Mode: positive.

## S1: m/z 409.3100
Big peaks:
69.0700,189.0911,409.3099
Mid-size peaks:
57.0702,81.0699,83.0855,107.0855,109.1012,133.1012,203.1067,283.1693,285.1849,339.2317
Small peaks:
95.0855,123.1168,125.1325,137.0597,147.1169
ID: Composition C28H41O2+; not identified further. Class: Steroids and steroid derivatives. Eluted at 539 s.
Peak formulas, by exact mass: m/z 57.0702 C4H9+ | m/z 69.0700 C5H9+ | m/z 81.0699 C6H9+ | m/z 83.0855 C6H11+ | m/z 95.0855 C7H11+ | m/z 107.0855 C8H11+ | m/z 109.1012 C8H13+ | m/z 123.1168 C9H15+ | m/z 125.1325 C9H17+ | m/z 133.1012 C10H13+ | m/z 137.0597 C8H9O2+ | m/z 147.1169 C11H15+ | m/z 189.0911 C12H13O2+ | m/z 203.1067 C13H15O2+ | m/z 283.1693 C19H23O2+ | m/z 285.1849 C19H25O2+ | m/z 339.2317 C23H31O2+ (C5H10 lost) | m/z 409.3099 C28H41O2+ (precursor)

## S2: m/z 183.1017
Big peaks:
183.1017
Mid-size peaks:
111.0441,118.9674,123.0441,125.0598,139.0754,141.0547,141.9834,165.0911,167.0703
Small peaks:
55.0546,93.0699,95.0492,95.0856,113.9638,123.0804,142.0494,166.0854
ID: Ion C10H15O3+, likely [M+H]+ of C10H14O3; structure open. Eluted at 541 s.
Peak formulas, by exact mass: m/z 55.0546 C4H7+ | m/z 93.0699 C7H9+ (C3H6O3 lost) | m/z 95.0492 C6H7O+ (C4H8O2 lost) | m/z 95.0856 C7H11+ (C3H4O3 lost) | m/z 111.0441 C6H7O2+ (C4H8O lost) | m/z 123.0441 C7H7O2+ (C3H8O lost) | m/z 123.0804 C8H11O+ (C2H4O2 lost) | m/z 125.0598 C7H9O2+ (C3H6O lost) | m/z 139.0754 C8H11O2+ (C2H4O lost) | m/z 141.0547 C7H9O3+ (C3H6 lost) | m/z 165.0911 C10H13O2+ (H2O lost) | m/z 167.0703 C9H11O3+ (CH4 lost) | m/z 183.1017 C10H15O3+ (precursor)

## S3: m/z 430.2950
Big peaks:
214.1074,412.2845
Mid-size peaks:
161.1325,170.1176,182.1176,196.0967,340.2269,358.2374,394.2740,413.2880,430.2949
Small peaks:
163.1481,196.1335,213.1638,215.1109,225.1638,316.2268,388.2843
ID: Level 2: C26H39NO4 | [M+H]+ | C1(C)(C2C=CC3CC(C)CC(C)C3C2C(=O)c2c(O)c(C(C)CC)n(C)c2O)OC1C. Eluted at 543 s.
Peak formulas, by exact mass: m/z 161.1325 C12H17+ | m/z 163.1481 C12H19+ | m/z 170.1176 C9H16NO2+ (*c1c(O)c(C(C)CC)n(C)c1O) | m/z 182.1176 C10H16NO2+ | m/z 196.0967 C10H14NO3+ (*C(=O)c1c(O)c(C(C)CC)n(C)c1O) | m/z 196.1335 C11H18NO2+ | m/z 213.1638 C16H21+ | m/z 214.1074 C10H16NO4+ | m/z 225.1638 C17H21+ | m/z 316.2268 C20H30NO2+ | m/z 340.2269 C22H30NO2+ (C4H10O2 lost) | m/z 358.2374 C22H32NO3+ (*C1C=CC2CC(C)CC(C)C2C1C(=O)c1c(O)c(C(C)CC)n(C)c1O) | m/z 388.2843 C24H38NO3+ (C2H2O lost) | m/z 394.2740 C26H36NO2+ (2 H2O lost) | m/z 412.2845 C26H38NO3+ (H2O lost) | m/z 430.2949 C26H40NO4+ (precursor)

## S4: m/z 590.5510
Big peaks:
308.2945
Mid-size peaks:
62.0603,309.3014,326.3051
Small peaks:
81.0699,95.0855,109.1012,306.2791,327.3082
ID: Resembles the [M+H-H2O]+ spectrum of Cer 36:2;O2 (m/z 546.5245); the precursor differs by +C2H4O. 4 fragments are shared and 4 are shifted. Ion formula C38H72NO3+. The scaffold is a hypothesis. Eluted at 545 s.
Peak formulas, by exact mass: m/z 81.0699 C6H9+ | m/z 95.0855 C7H11+ | m/z 308.2945 C20H38NO+ | m/z 326.3051 C20H40NO2+

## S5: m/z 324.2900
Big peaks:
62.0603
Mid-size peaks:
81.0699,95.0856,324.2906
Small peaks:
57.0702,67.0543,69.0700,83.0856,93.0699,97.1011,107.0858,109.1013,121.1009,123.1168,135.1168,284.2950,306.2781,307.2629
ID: [M+H]+ of NAE 18:2, C20H37NO2. Eluted at 545 s.
Peak formulas, by exact mass: m/z 62.0603 C2H8NO+ | m/z 67.0543 C5H7+ | m/z 69.0700 C5H9+ | m/z 81.0699 C6H9+ | m/z 83.0856 C6H11+ | m/z 95.0856 C7H11+ | m/z 109.1013 C8H13+ | m/z 324.2906 C20H38NO2+ (precursor)

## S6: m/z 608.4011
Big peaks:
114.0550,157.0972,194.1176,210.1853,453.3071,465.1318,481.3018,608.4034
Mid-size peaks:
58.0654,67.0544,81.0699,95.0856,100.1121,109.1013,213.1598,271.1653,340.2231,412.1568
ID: Ion C31H54N5O7+, likely [M+H]+ of C31H53N5O7; structure open. Class: Peptidomimetics. Eluted at 546 s.
Peak formulas, by exact mass: m/z 58.0654 C3H8N+ | m/z 67.0544 C5H7+ | m/z 81.0699 C6H9+ | m/z 95.0856 C7H11+ | m/z 100.1121 C6H14N+ | m/z 109.1013 C8H13+ | m/z 114.0550 C5H8NO2+ | m/z 157.0972 C7H13N2O2+ | m/z 194.1176 C11H16NO2+ | m/z 210.1853 C13H24NO+ | m/z 213.1598 C11H21N2O2+ | m/z 271.1653 C13H23N2O4+ | m/z 340.2231 C17H30N3O4+ | m/z 453.3071 C23H41N4O5+ | m/z 481.3018 C24H41N4O6+ | m/z 608.4034 C31H54N5O7+ (precursor)
Possible structures for C31H53N5O7 [M+H]+ (probability): 10% CCC(C)C1NC(=O)C2CCCN2C(=O)C(C(C)CC)OC(=O)CCNC(=O)C(C)N(C)C(=O)C(C(C)CC)N(C)C1=O | 6% CCC(C)C1N=C(O)C2CCCN2C(=O)C(CC(C)C)OC(=O)CCN=C(O)C(C)N(C)C(=O)C(C(C)CC)N(C)C1=O | 84% something else

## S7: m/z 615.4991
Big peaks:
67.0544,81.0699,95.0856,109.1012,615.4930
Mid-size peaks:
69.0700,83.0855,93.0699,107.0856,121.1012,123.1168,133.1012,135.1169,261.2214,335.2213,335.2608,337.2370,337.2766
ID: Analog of DG 36:6; mass difference +2.0157, +H2. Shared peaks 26, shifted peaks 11. That gives C39H66O5 ([M+H]+). Suggests two more hydrogens (a reduced form). The link is tentative. Eluted at 546 s.
Peak formulas, by exact mass: m/z 67.0544 C5H7+ | m/z 69.0700 C5H9+ | m/z 81.0699 C6H9+ | m/z 83.0855 C6H11+ | m/z 93.0699 C7H9+ | m/z 95.0856 C7H11+ | m/z 107.0856 C8H11+ | m/z 109.1012 C8H13+ | m/z 121.1012 C9H13+ | m/z 123.1168 C9H15+ | m/z 133.1012 C10H13+ | m/z 135.1169 C10H15+ | m/z 261.2214 C18H29O+ | m/z 615.4930 C39H67O5+ (precursor)

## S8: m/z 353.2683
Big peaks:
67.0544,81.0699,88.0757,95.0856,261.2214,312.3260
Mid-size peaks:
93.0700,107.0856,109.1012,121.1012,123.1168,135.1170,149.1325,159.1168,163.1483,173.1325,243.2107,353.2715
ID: [M+H]+ of MG 18:3, C21H36O4. Eluted at 547 s.
Peak formulas, by exact mass: m/z 67.0544 C5H7+ | m/z 81.0699 C6H9+ | m/z 93.0700 C7H9+ | m/z 95.0856 C7H11+ | m/z 107.0856 C8H11+ | m/z 109.1012 C8H13+ | m/z 121.1012 C9H13+ | m/z 123.1168 C9H15+ | m/z 135.1170 C10H15+ | m/z 149.1325 C11H17+ | m/z 159.1168 C12H15+ | m/z 163.1483 C12H19+ | m/z 173.1325 C13H17+ | m/z 243.2107 C18H27+ | m/z 261.2214 C18H29O+ (C3H8O3 lost) | m/z 353.2715 C21H37O4+ (precursor)

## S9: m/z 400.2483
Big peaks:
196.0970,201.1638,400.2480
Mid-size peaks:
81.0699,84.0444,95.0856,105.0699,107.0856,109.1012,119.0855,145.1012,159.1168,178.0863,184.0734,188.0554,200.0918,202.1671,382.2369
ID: Level 3: C24H33NO4 | [M+H]+ | Altersetin or isomer | CC=CC=CC1C=CC2CC(C)CCC2C1(C)C(O)=C1C(=O)C(C(C)O)N=C1O Ambiguous: CC=CC=CC1C=CC2CC(C)CCC2C1(C)C(=O)c1c(O)[nH]c(C(C)O)c1O fits too. Belongs to Pyrrolines. Eluted at 548 s.
Peak formulas, by exact mass: m/z 81.0699 C6H9+ | m/z 84.0444 C4H6NO+ | m/z 95.0856 C7H11+ | m/z 105.0699 C8H9+ | m/z 107.0856 C8H11+ | m/z 109.1012 C8H13+ | m/z 119.0855 C9H11+ | m/z 145.1012 C11H13+ | m/z 159.1168 C12H15+ | m/z 178.0863 C10H12NO2+ | m/z 196.0970 C10H14NO3+ | m/z 201.1638 C15H21+ | m/z 382.2369 C24H32NO3+ (H2O lost) | m/z 400.2480 C24H34NO4+ (precursor)

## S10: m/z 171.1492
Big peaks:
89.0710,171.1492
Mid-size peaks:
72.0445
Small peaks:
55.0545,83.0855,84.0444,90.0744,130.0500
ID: Ion C9H19N2O+, likely [M+H]+ of C9H18N2O; structure open. Eluted at 549 s.
Peak formulas, by exact mass: m/z 72.0445 C3H6NO+ (C6H13N lost) | m/z 83.0855 C6H11+ (C3H8N2O lost) | m/z 84.0444 C4H6NO+ (C5H13N lost) | m/z 89.0710 C3H9N2O+ (C6H10 lost) | m/z 171.1492 C9H19N2O+ (precursor)
Possible structures for C9H18N2O [M+H]+ (probability): 14% 3-Cyclohexyl-1,1-dimethylurea, CN(C)C(=O)NC1CCCCC1 | 86% something else

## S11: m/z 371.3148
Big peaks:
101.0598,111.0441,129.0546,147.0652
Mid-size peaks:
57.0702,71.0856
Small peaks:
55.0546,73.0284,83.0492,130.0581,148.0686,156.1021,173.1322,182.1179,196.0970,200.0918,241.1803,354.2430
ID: C22H42O4, seen as [M+H]+. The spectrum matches Di(2-ethylhexyl) adipate, CCCCC(CC)COC(=O)CCCCC(=O)OCC(CC)CCCC (MSI level 2). Belongs to Lipids and lipid-like molecules / Fatty Acyls. Eluted at 551 s.
Peak formulas, by exact mass: m/z 55.0546 C4H7+ | m/z 57.0702 C4H9+ (*CCCC) | m/z 71.0856 C5H11+ | m/z 101.0598 C5H9O2+ | m/z 111.0441 C6H7O2+ | m/z 129.0546 C6H9O3+ | m/z 147.0652 C6H11O4+ | m/z 241.1803 C14H25O3+ (*C(=O)CCCCC(=O)OCC(CC)CCCC)

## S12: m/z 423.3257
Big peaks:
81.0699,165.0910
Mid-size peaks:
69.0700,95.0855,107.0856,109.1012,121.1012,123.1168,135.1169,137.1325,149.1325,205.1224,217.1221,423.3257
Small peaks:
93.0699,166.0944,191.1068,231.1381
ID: Composition C29H43O2+; not identified further. Class: Prenol lipids. Eluted at 552 s.
Peak formulas, by exact mass: m/z 69.0700 C5H9+ | m/z 81.0699 C6H9+ | m/z 93.0699 C7H9+ | m/z 95.0855 C7H11+ | m/z 107.0856 C8H11+ | m/z 109.1012 C8H13+ | m/z 121.1012 C9H13+ | m/z 123.1168 C9H15+ | m/z 135.1169 C10H15+ | m/z 137.1325 C10H17+ | m/z 149.1325 C11H17+ | m/z 165.0910 C10H13O2+ | m/z 191.1068 C12H15O2+ | m/z 205.1224 C13H17O2+ | m/z 217.1221 C14H17O2+ | m/z 231.1381 C15H19O2+ | m/z 423.3257 C29H43O2+ (precursor)
Possible structures (probability): 30% Vatiquinone, CC(C)=CCCC(C)=CCCC(C)=CCCC(C)(O)CCC1=C(C)C(=O)C(C)=C(C)C1=O as [M+H-H2O]+ | 10% CC(C)=CCCC(C)=CC=CC(C)=CCCC1(C)CCc2c(C)c(O)c(C)c(C)c2O1 as [M+H]+ | 60% something else

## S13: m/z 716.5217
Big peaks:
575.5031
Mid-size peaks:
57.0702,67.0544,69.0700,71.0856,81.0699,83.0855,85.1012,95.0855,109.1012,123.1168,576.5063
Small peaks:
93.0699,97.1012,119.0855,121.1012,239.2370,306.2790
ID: phosphatidylethanolamine; PE 34:2; C39H74NO8P; [M+H]+. Eluted at 554 s.
Peak formulas, by exact mass: m/z 57.0702 C4H9+ | m/z 67.0544 C5H7+ | m/z 69.0700 C5H9+ | m/z 71.0856 C5H11+ | m/z 81.0699 C6H9+ | m/z 83.0855 C6H11+ | m/z 85.1012 C6H13+ | m/z 93.0699 C7H9+ | m/z 95.0855 C7H11+ | m/z 97.1012 C7H13+ | m/z 109.1012 C8H13+ | m/z 119.0855 C9H11+ | m/z 121.1012 C9H13+ | m/z 123.1168 C9H15+ | m/z 239.2370 C16H31O+ | m/z 306.2790 C20H36NO+ | m/z 575.5031 C37H67O4+

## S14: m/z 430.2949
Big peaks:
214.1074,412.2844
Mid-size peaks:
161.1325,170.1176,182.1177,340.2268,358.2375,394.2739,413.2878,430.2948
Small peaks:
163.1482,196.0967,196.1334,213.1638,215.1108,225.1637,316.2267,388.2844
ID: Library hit: CCC(C)c1c(O)c(C(=O)C2C3C(C)CC(C)CC3C=CC2C2(C)OC2C)c(O)n1C; C26H39NO4; [M+H]+. Eluted at 554 s.
Peak formulas, by exact mass: m/z 161.1325 C12H17+ | m/z 163.1482 C12H19+ | m/z 170.1176 C9H16NO2+ (*c1c(O)c(C(C)CC)n(C)c1O) | m/z 182.1177 C10H16NO2+ | m/z 196.0967 C10H14NO3+ (*C(=O)c1c(O)c(C(C)CC)n(C)c1O) | m/z 196.1334 C11H18NO2+ | m/z 213.1638 C16H21+ | m/z 214.1074 C10H16NO4+ | m/z 225.1637 C17H21+ | m/z 316.2267 C20H30NO2+ | m/z 340.2268 C22H30NO2+ (C4H10O2 lost) | m/z 358.2375 C22H32NO3+ (*C1C=CC2CC(C)CC(C)C2C1C(=O)c1c(O)c(C(C)CC)n(C)c1O) | m/z 388.2844 C24H38NO3+ (C2H2O lost) | m/z 394.2739 C26H36NO2+ (2 H2O lost) | m/z 412.2844 C26H38NO3+ (H2O lost) | m/z 430.2948 C26H40NO4+ (precursor)

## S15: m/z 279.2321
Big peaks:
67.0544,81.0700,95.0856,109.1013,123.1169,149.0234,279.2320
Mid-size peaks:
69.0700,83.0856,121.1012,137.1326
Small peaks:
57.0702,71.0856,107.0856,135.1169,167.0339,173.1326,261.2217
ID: Composition C18H31O2+; not identified further. Eluted at 555 s.
Peak formulas, by exact mass: m/z 57.0702 C4H9+ | m/z 67.0544 C5H7+ | m/z 69.0700 C5H9+ | m/z 71.0856 C5H11+ | m/z 81.0700 C6H9+ | m/z 83.0856 C6H11+ | m/z 95.0856 C7H11+ | m/z 107.0856 C8H11+ | m/z 109.1013 C8H13+ | m/z 121.1012 C9H13+ | m/z 123.1169 C9H15+ | m/z 135.1169 C10H15+ | m/z 137.1326 C10H17+ | m/z 261.2217 C18H29O+ (H2O lost) | m/z 279.2320 C18H31O2+ (precursor)

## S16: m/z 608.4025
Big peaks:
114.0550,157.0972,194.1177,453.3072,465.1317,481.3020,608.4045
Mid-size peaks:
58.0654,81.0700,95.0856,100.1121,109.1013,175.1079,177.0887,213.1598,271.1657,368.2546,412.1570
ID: Ion C31H54N5O7+, likely [M+H]+ of C31H53N5O7; structure open. Class: Peptidomimetics. Eluted at 557 s.
Peak formulas, by exact mass: m/z 58.0654 C3H8N+ | m/z 81.0700 C6H9+ | m/z 95.0856 C7H11+ | m/z 100.1121 C6H14N+ | m/z 109.1013 C8H13+ | m/z 114.0550 C5H8NO2+ | m/z 157.0972 C7H13N2O2+ | m/z 175.1079 C7H15N2O3+ | m/z 194.1177 C11H16NO2+ | m/z 213.1598 C11H21N2O2+ | m/z 271.1657 C13H23N2O4+ | m/z 368.2546 C19H34N3O4+ | m/z 453.3072 C23H41N4O5+ | m/z 481.3020 C24H41N4O6+ | m/z 608.4045 C31H54N5O7+ (precursor)
Possible structures for C31H53N5O7 [M+H]+ (probability): 7% CCC(C)C1NC(=O)C2CCCN2C(=O)C(C(C)CC)OC(=O)CCNC(=O)C(C)N(C)C(=O)C(C(C)CC)N(C)C1=O | 6% CCC(C)C1N=C(O)C2CCCN2C(=O)C(CC(C)C)OC(=O)CCN=C(O)C(C)N(C)C(=O)C(C(C)CC)N(C)C1=O | 87% something else

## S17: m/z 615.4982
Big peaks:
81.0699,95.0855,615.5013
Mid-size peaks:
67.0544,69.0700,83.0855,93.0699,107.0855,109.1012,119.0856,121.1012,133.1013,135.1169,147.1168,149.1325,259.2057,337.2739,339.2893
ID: Ion C39H67O5+, likely [M+H]+ of C39H66O5; structure open. Class: Glycerolipids. Eluted at 557 s.
Peak formulas, by exact mass: m/z 67.0544 C5H7+ | m/z 69.0700 C5H9+ | m/z 81.0699 C6H9+ | m/z 83.0855 C6H11+ | m/z 93.0699 C7H9+ | m/z 95.0855 C7H11+ | m/z 107.0855 C8H11+ | m/z 109.1012 C8H13+ | m/z 119.0856 C9H11+ | m/z 121.1012 C9H13+ | m/z 133.1013 C10H13+ | m/z 135.1169 C10H15+ | m/z 147.1168 C11H15+ | m/z 149.1325 C11H17+ | m/z 259.2057 C18H27O+ | m/z 337.2739 C21H37O3+ | m/z 339.2893 C21H39O3+ | m/z 615.5013 C39H67O5+ (precursor)

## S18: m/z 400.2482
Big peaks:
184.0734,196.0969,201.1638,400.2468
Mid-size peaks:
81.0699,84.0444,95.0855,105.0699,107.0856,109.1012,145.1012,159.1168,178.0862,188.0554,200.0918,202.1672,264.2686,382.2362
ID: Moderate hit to Altersetin, C1CC2C(C=CC(C=CC=CC)C2(C)C(O)=C2C(=O)C(C(C)O)N=C2O)CC1C; C24H33NO4 as [M+H]+. The formula is firmer than the structure. Ambiguous: CC=CC=CC1C=CC2CC(C)CCC2C1(C)C(=O)c1c(O)[nH]c(C(C)O)c1O fits too. Eluted at 559 s.
Peak formulas, by exact mass: m/z 81.0699 C6H9+ | m/z 84.0444 C4H6NO+ | m/z 95.0855 C7H11+ | m/z 105.0699 C8H9+ | m/z 107.0856 C8H11+ | m/z 109.1012 C8H13+ | m/z 145.1012 C11H13+ | m/z 159.1168 C12H15+ | m/z 178.0862 C10H12NO2+ | m/z 196.0969 C10H14NO3+ | m/z 201.1638 C15H21+ | m/z 400.2468 C24H34NO4+ (precursor)

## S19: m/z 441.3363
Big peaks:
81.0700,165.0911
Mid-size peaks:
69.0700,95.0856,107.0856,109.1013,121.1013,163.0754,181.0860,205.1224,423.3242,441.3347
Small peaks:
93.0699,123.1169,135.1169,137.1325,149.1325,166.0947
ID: Ion C29H45O3+, likely [M+H]+ of C29H44O3; structure open. Class: Prenol lipids. Eluted at 560 s.
Peak formulas, by exact mass: m/z 69.0700 C5H9+ | m/z 81.0700 C6H9+ | m/z 93.0699 C7H9+ | m/z 95.0856 C7H11+ | m/z 107.0856 C8H11+ | m/z 109.1013 C8H13+ | m/z 121.1013 C9H13+ | m/z 123.1169 C9H15+ | m/z 135.1169 C10H15+ | m/z 137.1325 C10H17+ | m/z 149.1325 C11H17+ | m/z 163.0754 C10H11O2+ | m/z 165.0911 C10H13O2+ | m/z 181.0860 C10H13O3+ | m/z 205.1224 C13H17O2+ | m/z 441.3347 C29H45O3+ (precursor)
Possible structures for C29H44O3 [M+H]+ (probability): 41% Vatiquinone, CC(C)=CCCC(C)=CCCC(C)=CCCC(C)(O)CCC1=C(C)C(=O)C(C)=C(C)C1=O | 13% 13'-hydroxy-alpha-tocotrienol, CC(=CCCC(C)=CCCC(C)=CCCC1(C)CCc2c(C)c(O)c(C)c(C)c2O1)CO | 6% CC(C)=CCCC(C)=CCCC(C)=CCCC1(C)CCc2c(CO)c(O)c(C)c(C)c2O1 | 40% something else

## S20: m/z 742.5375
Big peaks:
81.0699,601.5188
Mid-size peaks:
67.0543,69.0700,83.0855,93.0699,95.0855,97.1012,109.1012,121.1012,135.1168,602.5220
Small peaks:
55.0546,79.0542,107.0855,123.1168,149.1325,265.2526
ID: Lipid: PE 36:3 (C41H76NO8P, [M+H]+). Eluted at 561 s.
Peak formulas, by exact mass: m/z 55.0546 C4H7+ | m/z 67.0543 C5H7+ | m/z 69.0700 C5H9+ | m/z 79.0542 C6H7+ | m/z 81.0699 C6H9+ | m/z 83.0855 C6H11+ | m/z 93.0699 C7H9+ | m/z 95.0855 C7H11+ | m/z 97.1012 C7H13+ | m/z 107.0855 C8H11+ | m/z 109.1012 C8H13+ | m/z 121.1012 C9H13+ | m/z 123.1168 C9H15+ | m/z 135.1168 C10H15+ | m/z 149.1325 C11H17+ | m/z 265.2526 C18H33O+ | m/z 601.5188 C39H69O4+

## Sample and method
Instrument: Q Exactive
Method: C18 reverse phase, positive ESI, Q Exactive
Run type: pooled QC
Study: Chemical and Genetic Fungal Diversity
Tags: LCMS, ALTERNARIA
MassIVE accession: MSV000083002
